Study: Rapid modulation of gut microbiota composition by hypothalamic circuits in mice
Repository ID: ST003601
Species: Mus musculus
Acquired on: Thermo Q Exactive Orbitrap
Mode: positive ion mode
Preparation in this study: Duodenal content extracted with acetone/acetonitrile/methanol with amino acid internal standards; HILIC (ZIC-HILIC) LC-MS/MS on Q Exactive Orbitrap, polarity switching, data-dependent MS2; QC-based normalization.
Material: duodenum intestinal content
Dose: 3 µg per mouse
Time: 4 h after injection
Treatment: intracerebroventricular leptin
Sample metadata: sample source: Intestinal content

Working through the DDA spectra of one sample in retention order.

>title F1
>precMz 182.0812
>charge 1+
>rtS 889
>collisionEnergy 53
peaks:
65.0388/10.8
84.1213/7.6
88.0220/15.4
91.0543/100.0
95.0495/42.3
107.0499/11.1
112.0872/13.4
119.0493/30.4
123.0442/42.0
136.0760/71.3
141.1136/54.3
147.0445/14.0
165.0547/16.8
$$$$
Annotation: [M+H]+, C9H11NO3, NC(Cc1ccc(O)cc1)C(=O)O, Tyrosine [level 2].
Annotated peaks: 65.0388 = C5H5+ (loss of C4H7NO3); 91.0543 = C7H7+ benzyl/tropylium; 95.0495 = C6H7O+ (*c1ccc(O)cc1); 107.0499 = C7H7O+ hydroxybenzyl; 119.0493 = C8H7O+ (loss of CH5NO2); 123.0442 = C7H7O2+ (loss of C2H5NO); 136.0760 = C8H10NO+ tyrosine immonium; 147.0445 = C9H7O2+ (loss of H2O + NH3); 165.0547 = C9H9O3+ (loss of NH3)

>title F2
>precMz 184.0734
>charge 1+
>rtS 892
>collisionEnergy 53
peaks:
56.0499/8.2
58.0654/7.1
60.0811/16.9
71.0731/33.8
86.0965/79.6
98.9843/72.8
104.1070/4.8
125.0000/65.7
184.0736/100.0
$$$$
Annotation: Composition C5H15NO4P+; not identified further.
Annotated peaks: 56.0499 = C3H6N+ (loss of C2H9O4P); 58.0654 = C3H8N+ (loss of C2H7O4P); 60.0811 = C3H10N+ (loss of C2H5O4P); 86.0965 = C5H12N+ (loss of H3PO4); 98.9843 = H4O4P+ (loss of C5H11N); 104.1070 = C5H14NO+ (loss of HPO3); 125.0000 = C2H6O4P+ (loss of C3H9N); 184.0736 = precursor

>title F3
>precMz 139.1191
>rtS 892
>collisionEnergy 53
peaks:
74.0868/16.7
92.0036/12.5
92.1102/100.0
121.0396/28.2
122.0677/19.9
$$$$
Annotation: No confident match or formula.

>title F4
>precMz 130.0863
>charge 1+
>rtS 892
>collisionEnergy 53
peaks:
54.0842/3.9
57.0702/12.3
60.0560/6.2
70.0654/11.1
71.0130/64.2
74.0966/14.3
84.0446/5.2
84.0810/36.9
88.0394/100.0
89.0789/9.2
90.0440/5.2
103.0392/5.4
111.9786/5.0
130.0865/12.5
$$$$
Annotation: C6H12NO2+; most likely C6H11NO2 as [M+H]+. No structure assigned.
Annotated peaks: 57.0702 = C4H9+ (loss of C2H3NO2); 70.0654 = C4H8N+ (loss of C2H4O2); 71.0130 = C3H3O2+ (loss of C3H9N); 74.0966 = C4H12N+ (loss of C2O2); 84.0446 = C4H6NO+ (loss of C2H6O); 84.0810 = C5H10N+ (loss of CH2O2); 88.0394 = C3H6NO2+ (loss of C3H6); 130.0865 = precursor
Structure candidates for C6H11NO2 [M+H]+, most likely first: 9% CC(C)NC(=O)C=CO (in silico); 3% 3-propoxyprop-2-enamide, CCCOC=CC(N)=O; 3% 3-hydroxy-N-propylprop-2-enamide, CCCNC(=O)C=CO; 85% something else

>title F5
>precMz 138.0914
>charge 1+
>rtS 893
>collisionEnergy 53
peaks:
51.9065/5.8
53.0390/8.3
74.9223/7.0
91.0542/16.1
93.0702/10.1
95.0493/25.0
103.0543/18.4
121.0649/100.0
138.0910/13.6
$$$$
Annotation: Composition C8H12NO+; not identified further. Class: Benzene and substituted derivatives.
Annotated peaks: 53.0390 = C4H5+ (loss of C4H7NO); 91.0542 = C7H7+ (loss of CH5NO); 93.0702 = C7H9+ (loss of CH3NO); 95.0493 = C6H7O+ (loss of C2H5N); 103.0543 = C8H7+ (loss of H2O + NH3); 121.0649 = C8H9O+ (loss of NH3); 138.0910 = precursor

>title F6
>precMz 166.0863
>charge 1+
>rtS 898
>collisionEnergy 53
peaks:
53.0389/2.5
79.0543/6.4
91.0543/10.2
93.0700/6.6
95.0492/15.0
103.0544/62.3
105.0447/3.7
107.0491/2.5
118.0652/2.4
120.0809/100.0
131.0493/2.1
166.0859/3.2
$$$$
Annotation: Phenylalanine, C9H11NO2, [M+H]+, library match (level 2). SMILES O=C(O)C(N)Cc1ccccc1.
Annotated peaks: 53.0389 = C4H5+ (loss of C5H7NO2); 79.0543 = C6H7+ (*c1ccccc1); 91.0543 = C7H7+ benzyl/tropylium; 93.0700 = C7H9+ (*Cc1ccccc1); 95.0492 = C6H7O+ (loss of C3H5NO); 103.0544 = C8H7+ (loss of CH5NO2); 107.0491 = C7H7O+ (loss of C2H5NO); 118.0652 = C8H8N+ (loss of CH4O2); 120.0809 = C8H10N+ phenylalanine immonium; 166.0859 = precursor

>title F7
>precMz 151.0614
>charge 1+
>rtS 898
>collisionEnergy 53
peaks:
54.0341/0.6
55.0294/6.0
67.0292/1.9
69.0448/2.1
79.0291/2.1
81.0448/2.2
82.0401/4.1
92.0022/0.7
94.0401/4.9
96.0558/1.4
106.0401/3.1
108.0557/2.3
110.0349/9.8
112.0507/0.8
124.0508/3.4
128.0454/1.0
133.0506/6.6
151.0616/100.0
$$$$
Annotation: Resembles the [M+H]+ spectrum of Hypoxanthine (O=c1[nH]cnc2[nH]cnc12, m/z 137.0458); the precursor differs by +CH2. (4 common, 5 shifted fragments) That gives C6H6N4O ([M+H]+). The link is tentative.
Annotated peaks: 54.0341 = C3H4N+ (loss of C3H3N3O); 55.0294 = C2H3N2+ (loss of C4H4N2O); 67.0292 = C3H3N2+ (loss of C3H4N2O); 69.0448 = C3H5N2+ (loss of C3H2N2O); 79.0291 = C4H3N2+ (loss of C2H4N2O); 81.0448 = C4H5N2+ (loss of C2H2N2O); 82.0401 = C3H4N3+ (loss of C3H3NO); 94.0401 = C4H4N3+ (loss of C2H3NO); 96.0558 = C4H6N3+ (loss of C2HNO); 106.0401 = C5H4N3+ (loss of CH3NO); 108.0557 = C5H6N3+ (loss of HNCO); 110.0349 = C4H4N3O+ (loss of C2H3N); 124.0508 = C5H6N3O+ (loss of HCN); 133.0506 = C6H5N4+ (loss of H2O); 151.0616 = precursor

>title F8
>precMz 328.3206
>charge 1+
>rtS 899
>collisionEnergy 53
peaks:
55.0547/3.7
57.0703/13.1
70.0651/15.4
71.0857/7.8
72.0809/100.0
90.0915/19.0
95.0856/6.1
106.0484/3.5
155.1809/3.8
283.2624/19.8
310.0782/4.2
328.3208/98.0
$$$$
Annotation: C20H42NO2+; most likely C20H41NO2 as [M+H]+. No structure assigned.
Annotated peaks: 57.0703 = C4H9+; 70.0651 = C4H8N+; 71.0857 = C5H11+; 72.0809 = C4H10N+; 90.0915 = C4H12NO+; 95.0856 = C7H11+; 328.3208 = precursor
Structure candidates for C20H41NO2 [M+H]+, most likely first: 16% 2-(dimethylamino)ethyl hexadecanoate, CCCCCCCCCCCCCCCC(=O)OCCN(C)C; 9% 1-(dimethylamino)ethyl hexadecanoate, CCCCCCCCCCCCCCCC(=O)OC(C)N(C)C; 75% something else

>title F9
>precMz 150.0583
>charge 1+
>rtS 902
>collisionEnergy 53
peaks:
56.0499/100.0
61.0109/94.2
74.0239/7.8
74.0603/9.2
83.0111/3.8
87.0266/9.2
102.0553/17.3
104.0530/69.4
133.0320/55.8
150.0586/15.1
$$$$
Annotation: Level 2: Methionine | C5H11NO2S | [M+H]+ | CSCCC(N)C(=O)O Stereochemistry is not determined.
Annotated peaks: 56.0499 = C3H6N+ (loss of C2H6O2S); 61.0109 = C2H5S+ (loss of C3H7NO2); 74.0239 = C2H4NO2+ (loss of C3H8S); 74.0603 = C3H8NO+ (loss of C2H4OS); 87.0266 = C4H7S+ (loss of CH5NO2); 102.0553 = C4H8NO2+ (loss of CH4S); 104.0530 = C4H10NS+ (loss of CH2O2); 133.0320 = C5H9O2S+ (loss of NH3); 150.0586 = precursor

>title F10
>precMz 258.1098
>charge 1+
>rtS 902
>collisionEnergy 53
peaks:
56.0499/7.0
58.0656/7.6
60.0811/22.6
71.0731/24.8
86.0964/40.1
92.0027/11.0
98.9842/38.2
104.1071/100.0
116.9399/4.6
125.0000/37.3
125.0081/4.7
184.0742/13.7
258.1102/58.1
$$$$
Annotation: Putatively Glycero-3-phosphocholine (C8H21NO6P, [M]+): C[N+](C)(C)CCOP(=O)(O)OCC(O)CO Stereochemistry is not determined.
Annotated peaks: 56.0499 = C3H6N+; 58.0656 = C3H8N+ dimethyliminium; 60.0811 = C3H10N+ protonated trimethylamine; 86.0964 = C5H12N+ (loss of C3H9O6P); 98.9842 = H4O4P+ (loss of C8H17NO2); 104.1071 = C5H14NO+ choline; 125.0000 = C2H6O4P+ (loss of C6H15NO2); 184.0742 = C5H15NO4P+ phosphocholine head group; 258.1102 = precursor

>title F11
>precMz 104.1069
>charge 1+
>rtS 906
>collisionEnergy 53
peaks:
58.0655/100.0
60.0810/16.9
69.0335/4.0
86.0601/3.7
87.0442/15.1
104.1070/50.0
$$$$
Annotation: Composition C5H14NO+; not identified further. May be an in-source fragment.
Annotated peaks: 58.0655 = C3H8N+ (loss of C2H6O); 60.0810 = C3H10N+ (loss of C2H4O); 104.1070 = precursor

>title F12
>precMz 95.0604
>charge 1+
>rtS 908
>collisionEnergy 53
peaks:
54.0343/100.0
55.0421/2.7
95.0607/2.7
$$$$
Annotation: Composition C5H7N2+; not identified further.
Annotated peaks: 54.0343 = C3H4N+ (loss of C2H3N); 95.0607 = precursor

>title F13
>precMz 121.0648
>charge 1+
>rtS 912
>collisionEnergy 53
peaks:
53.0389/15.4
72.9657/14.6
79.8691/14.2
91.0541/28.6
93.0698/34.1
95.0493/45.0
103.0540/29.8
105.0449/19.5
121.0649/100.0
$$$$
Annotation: Composition C8H9O+; not identified further.
Annotated peaks: 53.0389 = C4H5+ (loss of C4H4O); 91.0541 = C7H7+ (loss of CH2O); 93.0698 = C7H9+ (loss of CO); 95.0493 = C6H7O+ (loss of C2H2); 103.0540 = C8H7+ (loss of H2O); 121.0649 = precursor

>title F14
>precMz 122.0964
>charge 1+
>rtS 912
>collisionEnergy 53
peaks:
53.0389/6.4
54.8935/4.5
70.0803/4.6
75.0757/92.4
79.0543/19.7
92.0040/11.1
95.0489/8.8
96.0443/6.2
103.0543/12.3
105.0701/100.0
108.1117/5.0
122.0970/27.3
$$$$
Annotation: Composition C8H12N+; not identified further.
Annotated peaks: 53.0389 = C4H5+ (loss of C4H7N); 79.0543 = C6H7+ (loss of C2H5N); 105.0701 = C8H9+ (loss of NH3); 122.0970 = precursor

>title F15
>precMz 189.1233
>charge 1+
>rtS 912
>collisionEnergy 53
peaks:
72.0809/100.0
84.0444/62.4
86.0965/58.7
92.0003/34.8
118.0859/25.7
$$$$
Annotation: C8H17N2O3+; most likely C8H16N2O3 as [M+H]+. No structure assigned.
Annotated peaks: 72.0809 = C4H10N+ (loss of C4H7NO3); 84.0444 = C4H6NO+ (loss of C4H11NO2); 86.0965 = C5H12N+ (loss of C3H5NO3); 118.0859 = C5H12NO2+ (loss of C3H5NO)
Structure candidates for C8H16N2O3 [M+H]+, most likely first: 22% Ala-Val, CC(N)C(=O)NC(C(=O)O)C(C)C; 78% something else

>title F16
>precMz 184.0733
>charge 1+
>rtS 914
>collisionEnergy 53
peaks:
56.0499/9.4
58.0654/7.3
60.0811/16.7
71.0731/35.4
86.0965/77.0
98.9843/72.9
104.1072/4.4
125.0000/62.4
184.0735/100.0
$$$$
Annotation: Composition C5H15NO4P+; not identified further.
Annotated peaks: 56.0499 = C3H6N+ (loss of C2H9O4P); 58.0654 = C3H8N+ (loss of C2H7O4P); 60.0811 = C3H10N+ (loss of C2H5O4P); 86.0965 = C5H12N+ (loss of H3PO4); 98.9843 = H4O4P+ (loss of C5H11N); 104.1072 = C5H14NO+ (loss of HPO3); 125.0000 = C2H6O4P+ (loss of C3H9N); 184.0735 = precursor

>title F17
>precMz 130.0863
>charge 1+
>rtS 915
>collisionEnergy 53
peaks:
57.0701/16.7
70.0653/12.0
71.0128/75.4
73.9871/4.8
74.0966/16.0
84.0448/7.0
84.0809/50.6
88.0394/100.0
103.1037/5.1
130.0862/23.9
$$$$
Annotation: C6H12NO2+; most likely C6H11NO2 as [M+H]+. No structure assigned.
Annotated peaks: 57.0701 = C4H9+ (loss of C2H3NO2); 70.0653 = C4H8N+ (loss of C2H4O2); 71.0128 = C3H3O2+ (loss of C3H9N); 74.0966 = C4H12N+ (loss of C2O2); 84.0448 = C4H6NO+ (loss of C2H6O); 84.0809 = C5H10N+ (loss of CH2O2); 88.0394 = C3H6NO2+ (loss of C3H6); 130.0862 = precursor
Structure candidates for C6H11NO2 [M+H]+, most likely first: 33% Pipecolic acid, O=C(O)C1CCCCN1; 4% 2-iminohexanoic acid, CCCCC(=N)C(=O)O; 63% something else

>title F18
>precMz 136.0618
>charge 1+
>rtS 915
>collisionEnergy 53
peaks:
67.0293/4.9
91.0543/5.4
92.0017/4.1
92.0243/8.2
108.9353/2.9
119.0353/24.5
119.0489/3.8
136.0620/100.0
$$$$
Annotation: Composition C5H6N5+; not identified further. Class: Imidazopyrimidines.
Annotated peaks: 67.0293 = C3H3N2+ (loss of C2H3N3); 92.0243 = C4H2N3+ (loss of CH4N2); 119.0353 = C5H3N4+ (loss of NH3); 136.0620 = precursor

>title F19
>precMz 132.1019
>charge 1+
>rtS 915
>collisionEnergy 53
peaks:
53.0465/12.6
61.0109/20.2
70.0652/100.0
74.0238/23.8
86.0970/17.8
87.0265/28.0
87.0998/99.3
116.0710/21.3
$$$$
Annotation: C6H14NO2+; most likely C6H13NO2 as [M+H]+. No structure assigned.
Annotated peaks: 70.0652 = C4H8N+ (loss of C2H6O2); 74.0238 = C2H4NO2+ (loss of C4H10); 86.0970 = C5H12N+ (loss of CH2O2); 116.0710 = C5H10NO2+ (loss of CH4)
Structure candidates for C6H13NO2 [M+H]+, most likely first: 44% Leucine, CC(C)CC(N)C(=O)O; 12% Isoleucine, CCC(C)C(N)C(=O)O; 44% something else

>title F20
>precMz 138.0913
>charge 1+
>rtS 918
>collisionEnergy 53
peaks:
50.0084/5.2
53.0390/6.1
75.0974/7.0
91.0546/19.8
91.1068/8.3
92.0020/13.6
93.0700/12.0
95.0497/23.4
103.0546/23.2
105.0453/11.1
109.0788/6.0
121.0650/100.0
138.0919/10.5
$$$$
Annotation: Composition C8H12NO+; not identified further.
Annotated peaks: 53.0390 = C4H5+ (loss of C4H7NO); 91.0546 = C7H7+ (loss of CH5NO); 93.0700 = C7H9+ (loss of CH3NO); 95.0497 = C6H7O+ (loss of C2H5N); 103.0546 = C8H7+ (loss of H2O + NH3); 121.0650 = C8H9O+ (loss of NH3); 138.0919 = precursor

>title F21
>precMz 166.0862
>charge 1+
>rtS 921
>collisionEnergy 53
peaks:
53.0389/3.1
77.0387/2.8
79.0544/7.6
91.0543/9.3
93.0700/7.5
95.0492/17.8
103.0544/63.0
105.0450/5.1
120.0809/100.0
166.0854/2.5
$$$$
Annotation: C9H11NO2, seen as [M+H]+. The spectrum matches Phenylalanine, NC(Cc1ccccc1)C(=O)O (MSI level 2).
Annotated peaks: 53.0389 = C4H5+ (loss of C5H7NO2); 79.0544 = C6H7+ (*c1ccccc1); 91.0543 = C7H7+ benzyl/tropylium; 93.0700 = C7H9+ (*Cc1ccccc1); 95.0492 = C6H7O+ (loss of C3H5NO); 103.0544 = C8H7+ (loss of CH5NO2); 120.0809 = C8H10N+ phenylalanine immonium; 166.0854 = precursor

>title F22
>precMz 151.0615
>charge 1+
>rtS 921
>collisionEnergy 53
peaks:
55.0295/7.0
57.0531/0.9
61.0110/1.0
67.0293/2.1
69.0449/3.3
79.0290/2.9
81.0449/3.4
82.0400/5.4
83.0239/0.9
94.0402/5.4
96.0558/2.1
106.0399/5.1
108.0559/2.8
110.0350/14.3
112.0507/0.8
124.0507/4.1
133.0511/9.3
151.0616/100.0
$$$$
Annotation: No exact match. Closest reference: Hypoxanthine, O=c1[nH]cnc2[nH]cnc12 ([M+H]+ 137.0458), shifted by +14.0157 (+CH2). (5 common, 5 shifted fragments) So [M+H]+ of C6H6N4O. The scaffold is a hypothesis.
Annotated peaks: 55.0295 = C2H3N2+ (loss of C4H4N2O); 67.0293 = C3H3N2+ (loss of C3H4N2O); 69.0449 = C3H5N2+ (loss of C3H2N2O); 79.0290 = C4H3N2+ (loss of C2H4N2O); 81.0449 = C4H5N2+ (loss of C2H2N2O); 82.0400 = C3H4N3+ (loss of C3H3NO); 83.0239 = C3H3N2O+ (loss of C3H4N2); 94.0402 = C4H4N3+ (loss of C2H3NO); 96.0558 = C4H6N3+ (loss of C2HNO); 106.0399 = C5H4N3+ (loss of CH3NO); 108.0559 = C5H6N3+ (loss of HNCO); 110.0350 = C4H4N3O+ (loss of C2H3N); 124.0507 = C5H6N3O+ (loss of HCN); 133.0511 = C6H5N4+ (loss of H2O); 151.0616 = precursor

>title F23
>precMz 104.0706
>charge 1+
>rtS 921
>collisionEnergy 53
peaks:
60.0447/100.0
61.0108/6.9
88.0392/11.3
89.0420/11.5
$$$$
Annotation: Composition C4H10NO2+; not identified further.
Annotated peaks: 60.0447 = C2H6NO+ (loss of C2H4O); 88.0392 = C3H6NO2+ (loss of CH4)

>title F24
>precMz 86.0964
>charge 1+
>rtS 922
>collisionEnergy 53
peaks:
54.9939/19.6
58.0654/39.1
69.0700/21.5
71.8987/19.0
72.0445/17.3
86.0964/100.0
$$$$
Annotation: Composition C5H12N+; not identified further. May be an in-source fragment.
Annotated peaks: 58.0654 = C3H8N+ (loss of C2H4); 69.0700 = C5H9+ (loss of NH3); 86.0964 = precursor

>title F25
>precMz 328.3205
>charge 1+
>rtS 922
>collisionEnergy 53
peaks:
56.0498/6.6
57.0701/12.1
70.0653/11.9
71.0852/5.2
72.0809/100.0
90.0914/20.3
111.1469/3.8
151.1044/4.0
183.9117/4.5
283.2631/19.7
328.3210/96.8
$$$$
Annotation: C20H42NO2+; most likely C20H41NO2 as [M+H]+. No structure assigned.
Annotated peaks: 56.0498 = C3H6N+; 57.0701 = C4H9+; 70.0653 = C4H8N+; 71.0852 = C5H11+; 72.0809 = C4H10N+; 90.0914 = C4H12NO+; 283.2631 = C18H35O2+ (loss of C2H7N); 328.3210 = precursor
Structure candidates for C20H41NO2 [M+H]+, most likely first: 16% 2-(dimethylamino)ethyl hexadecanoate, CCCCCCCCCCCCCCCC(=O)OCCN(C)C; 9% 1-(dimethylamino)ethyl hexadecanoate, CCCCCCCCCCCCCCCC(=O)OC(C)N(C)C; 75% something else

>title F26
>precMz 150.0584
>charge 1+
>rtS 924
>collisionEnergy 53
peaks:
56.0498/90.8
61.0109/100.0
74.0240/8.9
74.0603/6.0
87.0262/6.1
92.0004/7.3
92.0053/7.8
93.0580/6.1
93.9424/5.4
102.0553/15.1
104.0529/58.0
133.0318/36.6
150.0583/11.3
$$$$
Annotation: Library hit: Methionine; C5H11NO2S; [M+H]+; CSCCC(N)C(=O)O. Regioisomers cannot be ruled out by MS2.
Annotated peaks: 56.0498 = C3H6N+ (loss of C2H6O2S); 61.0109 = C2H5S+ (loss of C3H7NO2); 74.0240 = C2H4NO2+ (loss of C3H8S); 74.0603 = C3H8NO+ (loss of C2H4OS); 87.0262 = C4H7S+ (loss of CH5NO2); 102.0553 = C4H8NO2+ (loss of CH4S); 104.0529 = C4H10NS+ (loss of CH2O2); 133.0318 = C5H9O2S+ (loss of NH3); 150.0583 = precursor

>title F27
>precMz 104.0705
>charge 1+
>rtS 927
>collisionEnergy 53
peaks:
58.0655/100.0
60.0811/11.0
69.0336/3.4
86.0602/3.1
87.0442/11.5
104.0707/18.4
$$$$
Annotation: C4H10NO2+; most likely C4H9NO2 as [M+H]+. No structure assigned.
Annotated peaks: 58.0655 = C3H8N+ (loss of CH2O2); 60.0811 = C3H10N+ (loss of CO2); 87.0442 = C4H7O2+ (loss of NH3); 104.0707 = precursor

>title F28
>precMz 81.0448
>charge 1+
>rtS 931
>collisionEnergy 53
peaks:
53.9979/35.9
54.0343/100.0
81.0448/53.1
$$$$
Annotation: C4H5N2+; most likely C4H4N2 as [M+H]+. No structure assigned.
Annotated peaks: 54.0343 = C3H4N+ (loss of HCN); 81.0448 = precursor
Structure candidates for C4H4N2 [M+H]+, most likely first: 30% Pyrimidine, c1cncnc1; 17% Pyrazine, c1cnccn1; 9% Succinonitrile, N#CCCC#N; 8% Pyridazine, c1ccnnc1; 6% cyclobut-3-ene-1,2-diimine, N=c1ccc1=N; 30% something else

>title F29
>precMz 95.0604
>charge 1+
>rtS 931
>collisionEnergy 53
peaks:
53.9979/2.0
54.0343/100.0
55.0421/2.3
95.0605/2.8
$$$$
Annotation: Composition C5H7N2+; not identified further.
Annotated peaks: 54.0343 = C3H4N+ (loss of C2H3N); 95.0605 = precursor
